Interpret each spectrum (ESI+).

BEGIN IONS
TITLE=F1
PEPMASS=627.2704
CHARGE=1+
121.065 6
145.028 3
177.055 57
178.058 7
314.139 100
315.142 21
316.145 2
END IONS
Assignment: The ion is C36H39N2O8+. Estimated probability 1.00. Observed at 4.4 min.
Peak formulas, by exact mass: 121.065 C8H9O+; 177.055 C10H9O3+; 314.139 C18H20NO4+

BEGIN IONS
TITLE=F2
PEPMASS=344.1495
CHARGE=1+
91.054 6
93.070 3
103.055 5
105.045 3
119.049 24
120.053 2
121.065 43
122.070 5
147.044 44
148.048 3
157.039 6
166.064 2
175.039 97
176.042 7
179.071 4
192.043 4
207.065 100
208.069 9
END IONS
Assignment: Putatively N-trans-Sinapoyltyramine (C19H21NO5, [M+H]+): COc1cc(C=CC(=O)NCCc2ccc(O)cc2)cc(OC)c1O. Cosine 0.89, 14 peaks. Observed at 4.4 min.
Peak formulas, by exact mass: 91.054 C7H7+ benzyl/tropylium; 93.070 C7H9+; 103.055 C8H7+; 119.049 C8H7O+; 121.065 C8H9O+ (piece *CCc1ccc(O)cc1); 147.044 C9H7O2+ coumaroyl acylium; 175.039 C10H7O3+; 179.071 C10H11O3+ (piece *C=Cc1cc(OC)c(O)c(OC)c1); 207.065 C11H11O4+ (piece *C(=O)C=Cc1cc(OC)c(O)c(OC)c1)

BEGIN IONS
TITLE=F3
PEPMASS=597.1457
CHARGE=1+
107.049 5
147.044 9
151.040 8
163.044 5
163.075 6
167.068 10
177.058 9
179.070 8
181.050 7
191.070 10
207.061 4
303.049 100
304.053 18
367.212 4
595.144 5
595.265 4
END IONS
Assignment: The ion is C26H29O16+. Estimated probability 1.00. Observed at 4.5 min.
Peak formulas, by exact mass: 107.049 C7H7O+; 147.044 C9H7O2+; 163.075 C10H11O2+; 179.070 C10H11O3+; 181.050 C9H9O4+; 191.070 C11H11O3+; 303.049 C15H11O7+
Candidates for C26H29O16 [M]+, with the chance of each: Delphinidin-3-O-sambubioside, OCC1OC(Oc2cc3c(O)cc(O)cc3[o+]c2-c2cc(O)c(O)c(O)c2)C(OC2OCC(O)C(O)C2O)C(O)C1O (0.10); none of these (0.90)

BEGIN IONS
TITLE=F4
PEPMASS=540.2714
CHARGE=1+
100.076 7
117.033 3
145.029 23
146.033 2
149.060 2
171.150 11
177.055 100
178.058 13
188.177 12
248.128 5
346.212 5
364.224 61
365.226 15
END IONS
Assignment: Level 3: related to the [M+H]+ ion of Diferuloyl putrescine, COc1cc(C=CC(=O)NCCCCNC(=O)C=Cc2ccc(O)c(OC)c2)ccc1O, with +C5H9NO (+99.0684 Da). So [M+H]+ of C29H37N3O7. Suggests a valine-size residue added. The scaffold is a hypothesis. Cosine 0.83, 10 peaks. Observed at 4.5 min.
Peak formulas, by exact mass: 117.033 C8H5O+; 145.029 C9H5O2+; 149.060 C9H9O2+; 177.055 C10H9O3+; 248.128 C14H18NO3+; 364.224 C19H30N3O4+

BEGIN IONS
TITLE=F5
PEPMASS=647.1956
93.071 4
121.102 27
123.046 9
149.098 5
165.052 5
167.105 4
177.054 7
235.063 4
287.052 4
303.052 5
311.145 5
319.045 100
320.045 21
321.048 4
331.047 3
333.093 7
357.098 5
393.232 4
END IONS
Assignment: Unknown. Observed at 4.6 min.

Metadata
Source given for the study: food metagenome
Acquired on: maXis
Extract: ethanol-water (19:1)
Food category: food_source_plant
Method: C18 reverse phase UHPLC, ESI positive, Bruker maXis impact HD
Setting: solid material, frozen
Material: Tea_herbal
Data set: GFOP - Food - Beverage - Data set 1
Tags: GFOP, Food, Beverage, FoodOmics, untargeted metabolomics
